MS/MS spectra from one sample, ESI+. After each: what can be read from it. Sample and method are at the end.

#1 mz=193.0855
91.054 Th / 27, 103.053 Th / 42 = C8H7+, 105.069 Th / 162 = C8H9+, 115.052 Th / 24, 118.042 Th / 21, 133.065 Th / 362 = C9H9O+,
161.059 Th / 999 = C10H9O2+, 193.088 Th / 307 = C11H13O3+ (precursor)
Interpretation: Ion formula C11H13O3+; adduct and structure open. Class: Phenols. It comes off at 2.0 min.

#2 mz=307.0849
85.065 Th / 117 = C5H9O+, 105.070 Th / 98 = C8H9+, 107.084 Th / 72, 121.099 Th / 169, 131.085 Th / 355 = C10H11+, 135.118 Th / 68,
145.101 Th / 182 = C11H13+, 147.077 Th / 79, 149.095 Th / 246, 163.111 Th / 142 = C11H15O+, 191.107 Th / 560, 209.117 Th / 999 = C12H17O3+,
227.128 Th / 772 = C12H19O4+, 307.085 Th / 120 = C12H19O7S+ (precursor)
Interpretation: C12H19O7S+; most likely C12H18O7S as [M+H]+. No structure assigned. It comes off at 2.0 min.
Chance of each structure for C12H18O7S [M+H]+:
  24% Sulfo jasmonate, O=C(O)CC1CCC(=O)C1CC=CCCOS(=O)(=O)O
  4% CC(C=CCC1C(=O)CCC1CC(=O)O)OS(=O)(=O)O
  72% not listed

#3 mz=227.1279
85.065 Th / 317 = C5H9O+, 111.044 Th / 60 = C6H7O2+, 121.101 Th / 99, 129.074 Th / 48, 131.085 Th / 364 = C10H11+, 145.101 Th / 97 = C11H13+,
149.096 Th / 372 = C10H13O+, 163.111 Th / 152 = C11H15O+, 165.091 Th / 83 = C10H13O2+, 167.106 Th / 172 = C10H15O2+, 173.094 Th / 75, 191.106 Th / 602 = C12H15O2+,
209.117 Th / 999 = C12H17O3+, 227.128 Th / 844 = C12H19O4+ (precursor)
Interpretation: Level 3: C12H18O4 | [M+H]+ | 12-hydroxyjasmonic acid or isomer | O=C(O)CC1CCC(=O)C1CC=CCCO. Belongs to Lipids and lipid-like molecules > Fatty Acyls. It comes off at 2.2 min.

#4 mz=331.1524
137.060 Th / 555 = C8H9O2+, 151.074 Th / 645 = C9H11O2+, 163.074 Th / 294, 165.074 Th / 145, 189.091 Th / 478 = C12H13O2+, 195.078 Th / 260,
221.096 Th / 164 = C16H13O+, 227.109 Th / 237, 253.087 Th / 201 = C16H13O3+, 253.121 Th / 318 = C17H17O2+, 255.104 Th / 248, 285.112 Th / 253 = C17H17O4+,
287.127 Th / 999 = C17H19O4+, 313.141 Th / 404 = C19H21O4+
Interpretation: Ion formula C19H23O5+; adduct and structure open. It comes off at 2.7 min.
Chance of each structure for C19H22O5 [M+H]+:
  8% Tetrahydrosappanone A Trimethyl Ether, COc1ccc2c(c1)OCC(Cc1ccc(OC)c(OC)c1)C2O
  7% COc1cc(C2Cc3cc(CCCO)cc(OC)c3O2)ccc1O (in silico)
  4% Fragransol B, COc1cc(C2Oc3c(OC)cc(CCO)cc3C2C)ccc1O
  81% not listed

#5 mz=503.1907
97.029 Th / 136 = C5H5O2+, 137.059 Th / 660 = C8H9O2+, 161.056 Th / 161, 163.076 Th / 120 = C10H11O2+, 175.074 Th / 210, 231.080 Th / 155 = C17H11O+,
247.073 Th / 125, 248.083 Th / 169 = C17H12O2+•, 251.108 Th / 178, 291.098 Th / 126, 292.109 Th / 103 = C19H16O3+•, 311.126 Th / 999 = C19H19O4+,
312.132 Th / 115, 323.133 Th / 497 = C13H23O9+
Interpretation: Ion formula C26H31O10+; adduct and structure open. It comes off at 2.7 min.

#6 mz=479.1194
302.041 Th / 305 = C15H10O7+•, 317.065 Th / 999 = C16H13O7+, 318.065 Th / 28, 479.117 Th / 110 = C22H23O12+ (precursor)
Interpretation: Ion formula C22H23O12+; adduct and structure open. Class: Flavonoids. It comes off at 2.9 min.

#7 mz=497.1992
163.039 Th / 34 = C9H7O3+, 175.075 Th / 33 = C11H11O2+, 185.045 Th / 21 = C8H9O5+, 203.049 Th / 27, 231.137 Th / 83, 245.059 Th / 77 = C17H9O2+,
271.035 Th / 21, 289.051 Th / 283 = C9H14NaO9+, 289.084 Th / 28, 411.197 Th / 24 = C19H32NaO8+, 423.179 Th / 26, 453.205 Th / 176,
492.045 Th / 24, 497.198 Th / 999 = C22H34NaO11+ (precursor)
Interpretation: C22H34NaO11+; most likely C22H34O11 as [M+Na]+. No structure assigned. It comes off at 3.0 min.

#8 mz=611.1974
85.029 Th / 54 = C4H5O2+, 129.055 Th / 59 = C6H9O3+, 153.018 Th / 67 = C7H5O4+, 177.054 Th / 58 = C10H9O3+, 195.024 Th / 32, 263.052 Th / 50,
281.068 Th / 35, 303.086 Th / 999 = C16H15O6+, 345.098 Th / 83 = C18H17O7+, 369.094 Th / 49 = C20H17O7+, 413.125 Th / 68 = C22H21O8+, 431.132 Th / 115 = C22H23O9+,
449.141 Th / 174 = C22H25O10+, 465.142 Th / 228 = C22H25O11+
Interpretation: [M+H]+ of C28H34O15: Neohesperidin, COc1ccc(C2CC(=O)c3c(O)cc(OC4OC(CO)C(O)C(O)C4OC4OC(C)C(O)C(O)C4O)cc3O2)cc1O, or an isomer much like it. Class: Flavonoids. It comes off at 3.0 min.
Chance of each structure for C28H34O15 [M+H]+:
  30% Hesperidin, COc1ccc(C2CC(=O)c3c(O)cc(OC4OC(COC5OC(C)C(O)C(O)C5O)C(O)C(O)C4O)cc3O2)cc1O
  15% Neohesperidin, COc1ccc(C2CC(=O)c3c(O)cc(OC4OC(CO)C(O)C(O)C4OC4OC(C)C(O)C(O)C4O)cc3O2)cc1O
  55% not listed

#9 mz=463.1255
286.047 Th / 282 = C15H10O6+•, 301.072 Th / 999 = C16H13O6+, 302.071 Th / 35, 463.126 Th / 109 = C22H23O11+ (precursor)
Interpretation: Ion formula C22H23O11+; adduct and structure open. It comes off at 3.1 min.

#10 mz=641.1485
177.055 Th / 166 = C10H9O3+, 178.056 Th / 26, 285.034 Th / 42, 303.048 Th / 999 = C15H11O7+, 304.051 Th / 32, 641.151 Th / 154 = C31H29O15+ (precursor)
Interpretation: Ion formula C31H29O15+; adduct and structure open. Class: Flavonoids. It comes off at 3.1 min.

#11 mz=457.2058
84.945 Th / 45, 101.948 Th / 53, 127.042 Th / 76, 133.102 Th / 999 = C10H13+, 137.095 Th / 457 = C9H13O+, 145.047 Th / 120,
149.132 Th / 223 = C11H17+, 159.026 Th / 47, 163.087 Th / 54, 173.123 Th / 46, 191.144 Th / 959 = C13H19O+, 209.152 Th / 501,
283.076 Th / 45, 457.201 Th / 55 = C22H33O10+ (precursor)
Interpretation: C22H33O10+; most likely C22H32O10 as [M+H]+. No structure assigned. Class: Fatty Acyls. It comes off at 3.1 min.
Chance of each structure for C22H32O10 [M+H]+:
  19% CC1=CC(=O)CC(C)(C)C1C=CC(C)OC1OC(COC(=O)CC(=O)O)C(O)C(O)C1O (in silico)
  81% not listed

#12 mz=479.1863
227.056 Th / 23 = C10H11O6+, 231.133 Th / 19, 245.065 Th / 65 = C10H13O7+, 289.049 Th / 111, 302.061 Th / 5, 302.998 Th / 15,
317.064 Th / 108 = C14H14NaO7+, 317.122 Th / 10, 393.188 Th / 94 = C19H30NaO7+, 435.201 Th / 207 = C21H32NaO8+, 436.205 Th / 7, 479.190 Th / 999 = C22H32NaO10+ (precursor)
Interpretation: C22H32NaO10+; most likely C22H32O10 as [M+Na]+. No structure assigned. It comes off at 3.3 min.
Chance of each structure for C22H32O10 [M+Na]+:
  16% CC1=CC(=O)CC(C)(C)C1C=CC(C)OC1OC(COC(=O)CC(=O)O)C(O)C(O)C1O (in silico)
  84% not listed

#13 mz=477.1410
254.057 Th / 174 = C15H10O4+•, 282.051 Th / 229 = C16H10O5+•, 299.054 Th / 20, 300.061 Th / 94, 315.086 Th / 999 = C17H15O6+, 477.137 Th / 798 = C23H25O11+ (precursor)
Interpretation: [M+H]+ of C23H24O11: linaroside, COc1ccc(-c2cc(=O)c3c(O)c(OC)c(OC4OC(CO)C(O)C(O)C4O)cc3o2)cc1, or an isomer much like it. Class: Flavonoids. It comes off at 3.4 min.

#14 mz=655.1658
177.054 Th / 177 = C10H9O3+, 302.039 Th / 517, 303.040 Th / 24, 317.064 Th / 999 = C16H13O7+, 339.105 Th / 38, 479.109 Th / 20,
655.168 Th / 88 = C32H31O15+ (precursor)
Interpretation: Ion formula C32H31O15+; adduct and structure open. Class: Flavonoids. It comes off at 3.4 min.

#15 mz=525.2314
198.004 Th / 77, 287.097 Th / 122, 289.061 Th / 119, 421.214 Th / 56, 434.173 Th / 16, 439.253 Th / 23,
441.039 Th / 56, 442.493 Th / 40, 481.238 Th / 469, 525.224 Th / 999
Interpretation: No confident match or formula. It comes off at 3.5 min.

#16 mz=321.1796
120.078 Th / 215, 128.106 Th / 267 = C7H14NO+, 156.104 Th / 378, 163.169 Th / 97, 166.086 Th / 999 = C9H12NO2+, 275.171 Th / 108,
283.106 Th / 151
Interpretation: C17H25N2O4+; most likely C17H24N2O4 as [M+H]+. No structure assigned. Class: Carboxylic acids and derivatives. It comes off at 3.5 min.
Chance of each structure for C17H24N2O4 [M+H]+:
  20% CC(=O)NC(CC(C)C)C(=O)NC(Cc1ccccc1)C(=O)O
  16% CCC(C)C(NC(C)=O)C(=O)NC(Cc1ccccc1)C(=O)O (in silico)
  64% not listed

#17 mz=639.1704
145.026 Th / 25, 168.004 Th / 23, 177.058 Th / 65, 203.075 Th / 36, 269.039 Th / 28, 271.062 Th / 25,
286.045 Th / 510 = C15H10O6+•, 287.051 Th / 53, 291.096 Th / 26, 300.874 Th / 34, 301.029 Th / 20, 301.071 Th / 999 = C16H13O6+,
302.079 Th / 47, 639.166 Th / 230 = C32H31O14+ (precursor)
Interpretation: Ion formula C32H31O14+; adduct and structure open. Class: Flavonoids. It comes off at 3.6 min.

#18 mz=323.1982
119.087 Th / 85, 164.847 Th / 101, 173.093 Th / 999 = C10H14NaO+, 174.059 Th / 51, 198.960 Th / 21, 311.077 Th / 125
Interpretation: Ion formula C20H28NaO2+; adduct and structure open. Another ion of the same compound would help confirm this. It comes off at 3.8 min.

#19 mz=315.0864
117.034 Th / 22, 123.044 Th / 33, 135.044 Th / 70 = C8H7O2+, 143.051 Th / 21, 145.027 Th / 52 = C9H5O2+, 161.059 Th / 128 = C10H9O2+,
163.039 Th / 999 = C9H7O3+, 205.050 Th / 85 = C11H9O4+, 315.084 Th / 217 = C17H15O6+ (precursor)
Interpretation: Ion formula C17H15O6+; adduct and structure open. It comes off at 3.9 min.

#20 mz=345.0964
213.047 Th / 23, 241.051 Th / 14, 256.077 Th / 12, 258.049 Th / 17, 269.044 Th / 40 = C15H9O5+, 284.069 Th / 110 = C16H12O5+•,
286.048 Th / 22 = C15H10O6+•, 287.059 Th / 17, 297.034 Th / 20, 312.062 Th / 147 = C17H12O6+•, 315.046 Th / 20, 329.064 Th / 13 = C17H13O7+,
330.073 Th / 140 = C17H14O7+•, 345.097 Th / 999 = C18H17O7+ (precursor)
Interpretation: C18H17O7+; most likely C18H16O7 as [M+H]+. No structure assigned. Class: Flavonoids. It comes off at 4.4 min.
Chance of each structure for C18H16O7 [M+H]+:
  50% Cirsilineol, COc1cc(-c2cc(=O)c3c(O)c(OC)c(OC)cc3o2)ccc1O
  31% Eupatorin, COc1ccc(-c2cc(=O)c3c(O)c(OC)c(OC)cc3o2)cc1O
  19% not listed

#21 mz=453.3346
105.070 Th / 95 = C8H9+, 109.101 Th / 93 = C8H13+, 119.085 Th / 129 = C9H11+, 135.117 Th / 97 = C10H15+, 173.132 Th / 112 = C13H17+, 189.160 Th / 174,
191.180 Th / 141 = C14H23+, 201.163 Th / 344 = C15H21+, 215.179 Th / 133 = C16H23+, 219.176 Th / 137, 247.167 Th / 185, 407.331 Th / 432 = C29H43O+,
435.323 Th / 116 = C30H43O2+, 453.336 Th / 999 = C30H45O3+ (precursor)
Interpretation: Ion formula C30H45O3+; adduct and structure open. It comes off at 4.9 min.

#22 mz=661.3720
203.106 Th / 45 = C13H15O2+, 205.119 Th / 41, 215.105 Th / 95 = C14H15O2+, 225.126 Th / 68 = C16H17O+, 257.181 Th / 68, 258.131 Th / 42,
267.172 Th / 190 = C19H23O+, 267.213 Th / 49, 285.183 Th / 548 = C19H25O2+, 289.144 Th / 58 = C17H21O4+, 307.109 Th / 42 = C23H15O+, 313.175 Th / 62,
331.189 Th / 999 = C20H27O4+, 332.187 Th / 38
Interpretation: Ion formula C40H53O8+; adduct and structure open. It comes off at 5.5 min.

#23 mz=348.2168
165.090 Th / 74 = C10H13O2+, 191.105 Th / 102 = C12H15O2+, 203.106 Th / 92 = C13H15O2+, 205.122 Th / 74 = C13H17O2+, 215.108 Th / 606 = C14H15O2+, 225.125 Th / 220,
229.124 Th / 89, 243.139 Th / 172 = C16H19O2+, 245.154 Th / 63 = C16H21O2+, 267.173 Th / 276 = C19H23O+, 285.184 Th / 999 = C19H25O2+, 303.192 Th / 112,
313.184 Th / 91, 331.189 Th / 610 = C20H27O4+
Interpretation: Ion formula C20H30NO4+; adduct and structure open. It comes off at 5.6 min.

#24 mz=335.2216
115.142 Th / 85, 173.134 Th / 107, 175.149 Th / 115 = C13H19+, 191.150 Th / 131, 205.160 Th / 152 = C14H21O+, 215.142 Th / 457 = C15H19O+,
233.153 Th / 653 = C15H21O2+, 236.175 Th / 87, 243.214 Th / 91, 245.223 Th / 186, 271.197 Th / 138, 289.219 Th / 249,
291.225 Th / 93, 335.219 Th / 999 = C20H31O4+ (precursor)
Interpretation: Ion formula C20H31O4+; adduct and structure open. It comes off at 5.8 min.

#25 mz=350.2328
149.064 Th / 50, 163.074 Th / 129, 175.075 Th / 150 = C11H11O2+, 189.093 Th / 74, 191.106 Th / 131 = C12H15O2+, 205.124 Th / 117,
214.136 Th / 63, 217.122 Th / 81 = C14H17O2+, 227.140 Th / 58, 245.151 Th / 554, 269.187 Th / 62, 287.199 Th / 999 = C19H27O2+,
287.234 Th / 65, 333.206 Th / 348 = C20H29O4+
Interpretation: Ion formula C20H32NO4+; adduct and structure open. Another ion of the same compound would help confirm this. It comes off at 5.9 min.

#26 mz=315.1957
185.094 Th / 181, 191.104 Th / 394, 205.121 Th / 347 = C13H17O2+, 215.107 Th / 481 = C14H15O2+, 217.118 Th / 242, 223.112 Th / 177,
231.102 Th / 498 = C14H15O3+, 241.121 Th / 354 = C16H17O2+, 254.129 Th / 150 = C17H18O2+•, 257.154 Th / 174 = C17H21O2+, 279.174 Th / 135 = C20H23O+, 287.199 Th / 851 = C19H27O2+,
297.183 Th / 999 = C20H25O2+, 315.196 Th / 787 = C20H27O3+ (precursor)
Interpretation: Ion formula C20H27O3+; adduct and structure open. It comes off at 6.1 min.

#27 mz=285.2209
97.100 Th / 229 = C7H13+, 97.121 Th / 163, 147.078 Th / 169, 161.100 Th / 315, 165.081 Th / 116, 175.111 Th / 999 = C12H15O+,
176.119 Th / 146 = C12H16O+•, 187.120 Th / 112, 189.127 Th / 779 = C13H17O+, 201.147 Th / 116, 203.142 Th / 394 = C14H19O+, 215.109 Th / 127,
243.167 Th / 112, 285.220 Th / 821 = C20H29O+ (precursor)
Interpretation: Ion formula C20H29O+; adduct and structure open. It comes off at 6.1 min.

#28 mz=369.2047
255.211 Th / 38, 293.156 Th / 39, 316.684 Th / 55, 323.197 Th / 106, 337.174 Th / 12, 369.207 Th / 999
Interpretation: Not annotated. It comes off at 6.3 min.

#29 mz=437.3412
109.101 Th / 127 = C8H13+, 121.101 Th / 216 = C9H13+, 135.116 Th / 173 = C10H15+, 137.134 Th / 83, 149.135 Th / 199, 171.113 Th / 118,
177.164 Th / 599 = C13H21+, 177.192 Th / 81, 191.179 Th / 86 = C14H23+, 215.181 Th / 127, 247.162 Th / 102, 259.168 Th / 178 = C17H23O2+,
313.222 Th / 80, 437.340 Th / 999 = C30H45O2+ (precursor)
Interpretation: Ion formula C30H45O2+; adduct and structure open. Class: Prenol lipids. It comes off at 6.3 min.
Chance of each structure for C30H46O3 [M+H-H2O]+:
  20% Betulonic acid, C=C(C)C1CCC2(C(=O)O)CCC3(C)C(CCC4C5(C)CCC(=O)C(C)(C)C5CCC43C)C12
  80% not listed

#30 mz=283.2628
71.087 Th / 217, 83.085 Th / 424 = C6H11+, 85.099 Th / 273, 95.084 Th / 260, 97.065 Th / 236 = C6H9O+, 97.103 Th / 241,
115.075 Th / 247 = C6H11O2+, 139.111 Th / 240 = C9H15O+, 149.134 Th / 364, 163.148 Th / 306, 167.142 Th / 254 = C11H19O+, 247.241 Th / 999 = C18H31+,
265.253 Th / 857 = C18H33O+, 283.263 Th / 743 = C18H35O2+ (precursor)
Interpretation: Ion formula C18H35O2+; adduct and structure open. It comes off at 6.5 min.

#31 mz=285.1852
179.105 Th / 23, 187.073 Th / 31, 191.106 Th / 131 = C12H15O2+, 201.088 Th / 27, 205.123 Th / 59 = C13H17O2+, 214.098 Th / 23 = C14H14O2+•,
215.107 Th / 60 = C14H15O2+, 217.122 Th / 26 = C14H17O2+, 225.126 Th / 41 = C16H17O+, 227.106 Th / 30 = C15H15O2+, 229.122 Th / 132 = C15H17O2+, 242.128 Th / 22,
243.136 Th / 120 = C16H19O2+, 285.185 Th / 999 = C19H25O2+ (precursor)
Interpretation: Ion formula C19H25O2+; adduct and structure open. It comes off at 6.7 min.

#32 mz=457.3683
121.097 Th / 67, 149.132 Th / 90 = C11H17+, 163.148 Th / 233 = C12H19+, 175.151 Th / 76, 189.164 Th / 70 = C14H21+, 191.180 Th / 163 = C14H23+,
203.181 Th / 173, 231.208 Th / 120, 297.255 Th / 65, 341.283 Th / 57 = C24H37O+, 393.353 Th / 130 = C29H45+, 411.362 Th / 999 = C29H47O+,
439.356 Th / 197 = C30H47O2+, 457.366 Th / 250 = C30H49O3+ (precursor)
Interpretation: C30H49O3+; most likely C30H48O3 as [M+H]+. No structure assigned. Class: Prenol lipids. It comes off at 7.1 min.
Chance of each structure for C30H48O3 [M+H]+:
  26% Oleanolic acid, CC1(C)CCC2(C(=O)O)CCC3(C)C(=CCC4C5(C)CCC(O)C(C)(C)C5CCC43C)C2C1
  12% Ursolic acid, CC1CCC2(C(=O)O)CCC3(C)C(=CCC4C5(C)CCC(O)C(C)(C)C5CCC43C)C2C1C
  10% Betulinic Acid, C=C(C)C1CCC2(C(=O)O)CCC3(C)C(CCC4C5(C)CCC(O)C(C)(C)C5CCC43C)C12
  7% 28-oxoallobetulin, CC1(C)CCC23CCC4(C)C(CCC5C6(C)CCC(O)C(C)(C)C6CCC54C)C2C1OC3=O
  5% CC1C(=O)CCC2C1(C)CCC1C2(C)CCC2(C)C3CC(C)(C)CCC3(C(=O)O)CCC12C
  40% not listed

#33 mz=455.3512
109.103 Th / 144, 121.100 Th / 168, 123.116 Th / 133 = C9H15+, 127.110 Th / 228, 135.116 Th / 172 = C10H15+, 175.149 Th / 252,
177.164 Th / 862 = C13H21+, 187.148 Th / 316 = C14H19+, 189.165 Th / 175, 259.166 Th / 267, 353.236 Th / 135, 409.350 Th / 195,
437.338 Th / 756 = C30H45O2+, 455.353 Th / 999 = C30H47O3+ (precursor)
Interpretation: Ion formula C30H47O3+; adduct and structure open. It comes off at 7.3 min.
Chance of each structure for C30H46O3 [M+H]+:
  45% Betulonic acid, C=C(C)C1CCC2(C(=O)O)CCC3(C)C(CCC4C5(C)CCC(=O)C(C)(C)C5CCC43C)C12
  4% Gypensapogenin D, CC(C)=CC1C=C(C2CCC3(C)C2CCC2C4(C)CCC(O)C(C)(C)C4CCC23C)C(=O)O1
  51% not listed

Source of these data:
Species: Rosmarinus officinalis
Mass spectrometer: Maxis II qTOF
Study design: 3D molecular cartography of a rosemary plant, mapping metabolite distribution across plant zones and organs (leaf, stem, flower). Samples were taken from numbered zones of one plant, with solvent blanks included.
Setting: plant zone 6
Material: leaf
Method: Maxis II qTOF
Data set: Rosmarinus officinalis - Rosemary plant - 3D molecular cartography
